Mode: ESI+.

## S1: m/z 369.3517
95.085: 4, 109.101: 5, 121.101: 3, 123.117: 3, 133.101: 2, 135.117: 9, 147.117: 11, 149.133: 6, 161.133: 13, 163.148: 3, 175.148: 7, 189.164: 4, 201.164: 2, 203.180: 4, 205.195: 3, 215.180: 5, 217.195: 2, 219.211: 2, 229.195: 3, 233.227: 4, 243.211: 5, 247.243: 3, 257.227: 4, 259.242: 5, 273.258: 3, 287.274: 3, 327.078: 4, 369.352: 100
The ion is C27H45+. Likely class: Steroids and steroid derivatives. (p = 1.00). RT = 29.8 min.
Peaks:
- m/z 369.352 C27H45+ precursor
- m/z 287.274 C21H35+ (C6H10 lost)
- m/z 273.258 C20H33+ (C7H12 lost)
- m/z 259.242 C19H31+
- m/z 257.227 C19H29+
- m/z 247.243 C18H31+
- m/z 243.211 C18H27+
- m/z 233.227 C17H29+
- m/z 229.195 C17H25+
- m/z 219.211 C16H27+
- m/z 217.195 C16H25+
- m/z 215.180 C16H23+
- m/z 205.195 C15H25+
- m/z 203.180 C15H23+
- m/z 201.164 C15H21+
- m/z 189.164 C14H21+
- m/z 175.148 C13H19+
- m/z 163.148 C12H19+
- m/z 161.133 C12H17+
- m/z 149.133 C11H17+
- m/z 147.117 C11H15+
- m/z 135.117 C10H15+
- m/z 133.101 C10H13+
- m/z 123.117 C9H15+
- m/z 121.101 C9H13+
- m/z 109.101 C8H13+
- m/z 95.085 C7H11+

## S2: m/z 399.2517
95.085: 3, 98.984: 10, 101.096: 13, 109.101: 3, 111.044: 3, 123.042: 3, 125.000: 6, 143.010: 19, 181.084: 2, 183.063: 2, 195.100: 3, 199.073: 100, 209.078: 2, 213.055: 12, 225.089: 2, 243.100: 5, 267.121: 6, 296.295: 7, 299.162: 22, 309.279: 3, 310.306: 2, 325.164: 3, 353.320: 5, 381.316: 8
C18H39O7P, [M+H]+: Tri(butoxyethyl)phosphate or an isomer (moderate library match). CCCCOCCOP(=O)(OCCOCCCC)OCCOCCCC. (Organic acids and derivatives / Organic phosphoric acids and derivatives). RT = 29.8 min.
Peaks:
- m/z 299.162 C12H28O6P+
- m/z 243.100 C8H20O6P+
- m/z 225.089 C8H18O5P+
- m/z 199.073 C6H16O5P+
- m/z 143.010 C2H8O5P+
- m/z 125.000 C2H6O4P+
- m/z 101.096 C6H13O+
- m/z 98.984 H4O4P+

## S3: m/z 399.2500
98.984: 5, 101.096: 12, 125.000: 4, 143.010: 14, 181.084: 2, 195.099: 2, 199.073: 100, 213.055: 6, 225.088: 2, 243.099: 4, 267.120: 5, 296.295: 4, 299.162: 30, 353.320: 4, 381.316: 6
C18H39O7P, [M+H]+: Tri(butoxyethyl)phosphate or an isomer (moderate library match). CCCCOCCOP(=O)(OCCOCCCC)OCCOCCCC. RT = 30.0 min.
Peaks:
- m/z 299.162 C12H28O6P+
- m/z 243.099 C8H20O6P+
- m/z 225.088 C8H18O5P+
- m/z 199.073 C6H16O5P+
- m/z 143.010 C2H8O5P+
- m/z 125.000 C2H6O4P+
- m/z 101.096 C6H13O+
- m/z 98.984 H4O4P+

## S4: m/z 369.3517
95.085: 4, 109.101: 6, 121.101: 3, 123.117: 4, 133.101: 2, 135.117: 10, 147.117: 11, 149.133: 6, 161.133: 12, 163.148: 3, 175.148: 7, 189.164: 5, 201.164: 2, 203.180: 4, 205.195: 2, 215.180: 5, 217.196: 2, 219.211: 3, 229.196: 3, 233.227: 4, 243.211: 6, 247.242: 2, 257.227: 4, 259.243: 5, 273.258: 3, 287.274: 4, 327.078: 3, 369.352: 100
The ion is C27H45+. Likely class: Steroids and steroid derivatives. (p = 1.00). RT = 30.3 min.
Peaks:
- m/z 369.352 C27H45+ precursor
- m/z 287.274 C21H35+ (C6H10 lost)
- m/z 273.258 C20H33+ (C7H12 lost)
- m/z 259.243 C19H31+
- m/z 257.227 C19H29+
- m/z 247.242 C18H31+
- m/z 243.211 C18H27+
- m/z 233.227 C17H29+
- m/z 229.196 C17H25+
- m/z 219.211 C16H27+
- m/z 217.196 C16H25+
- m/z 215.180 C16H23+
- m/z 205.195 C15H25+
- m/z 203.180 C15H23+
- m/z 201.164 C15H21+
- m/z 189.164 C14H21+
- m/z 175.148 C13H19+
- m/z 163.148 C12H19+
- m/z 161.133 C12H17+
- m/z 149.133 C11H17+
- m/z 147.117 C11H15+
- m/z 135.117 C10H15+
- m/z 133.101 C10H13+
- m/z 123.117 C9H15+
- m/z 121.101 C9H13+
- m/z 109.101 C8H13+
- m/z 95.085 C7H11+

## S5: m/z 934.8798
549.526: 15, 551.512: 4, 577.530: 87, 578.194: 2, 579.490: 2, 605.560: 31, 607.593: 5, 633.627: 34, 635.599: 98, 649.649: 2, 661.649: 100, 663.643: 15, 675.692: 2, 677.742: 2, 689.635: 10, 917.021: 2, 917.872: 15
Ion C59H116NO6+, likely [M+NH4]+ of C59H112O6; structure open. Likely class: Glycerolipids. (p = 0.93). RT = 30.4 min.
Peaks:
- m/z 689.635 C44H83NO4+•
- m/z 661.649 C44H85O3+
- m/z 635.599 C41H79O4+
- m/z 549.526 C36H69O3+

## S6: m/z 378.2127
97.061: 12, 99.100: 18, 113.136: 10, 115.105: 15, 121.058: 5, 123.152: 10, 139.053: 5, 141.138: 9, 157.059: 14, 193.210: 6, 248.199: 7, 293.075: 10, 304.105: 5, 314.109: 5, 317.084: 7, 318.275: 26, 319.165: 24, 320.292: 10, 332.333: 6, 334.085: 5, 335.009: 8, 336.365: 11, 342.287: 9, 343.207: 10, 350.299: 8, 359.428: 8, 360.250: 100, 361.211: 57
Unknown. RT = 30.4 min

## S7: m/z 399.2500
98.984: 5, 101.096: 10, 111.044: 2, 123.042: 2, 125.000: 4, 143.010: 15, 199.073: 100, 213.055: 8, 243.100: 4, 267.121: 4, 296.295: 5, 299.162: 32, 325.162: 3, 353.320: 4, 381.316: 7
Tentative: Tri(butoxyethyl)phosphate (C18H39O7P, [M+H]+), CCCCOCCOP(=O)(OCCOCCCC)OCCOCCCC, or a close isomer. RT = 30.4 min.
Peaks:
- m/z 299.162 C12H28O6P+
- m/z 243.100 C8H20O6P+
- m/z 199.073 C6H16O5P+
- m/z 143.010 C2H8O5P+
- m/z 125.000 C2H6O4P+
- m/z 101.096 C6H13O+
- m/z 98.984 H4O4P+

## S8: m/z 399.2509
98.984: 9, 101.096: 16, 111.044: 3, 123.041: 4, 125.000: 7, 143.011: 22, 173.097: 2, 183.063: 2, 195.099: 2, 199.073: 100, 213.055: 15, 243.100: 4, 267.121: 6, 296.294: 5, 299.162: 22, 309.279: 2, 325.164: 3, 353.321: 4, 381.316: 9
Tentative: Tri(butoxyethyl)phosphate (C18H39O7P, [M+H]+), CCCCOCCOP(=O)(OCCOCCCC)OCCOCCCC, or a close isomer. RT = 30.6 min.
Peaks:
- m/z 299.162 C12H28O6P+
- m/z 243.100 C8H20O6P+
- m/z 199.073 C6H16O5P+
- m/z 143.011 C2H8O5P+
- m/z 125.000 C2H6O4P+
- m/z 101.096 C6H13O+
- m/z 98.984 H4O4P+

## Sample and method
Organism or sample type: Homo sapiens
Acquired on: LTQ Velos ETD
This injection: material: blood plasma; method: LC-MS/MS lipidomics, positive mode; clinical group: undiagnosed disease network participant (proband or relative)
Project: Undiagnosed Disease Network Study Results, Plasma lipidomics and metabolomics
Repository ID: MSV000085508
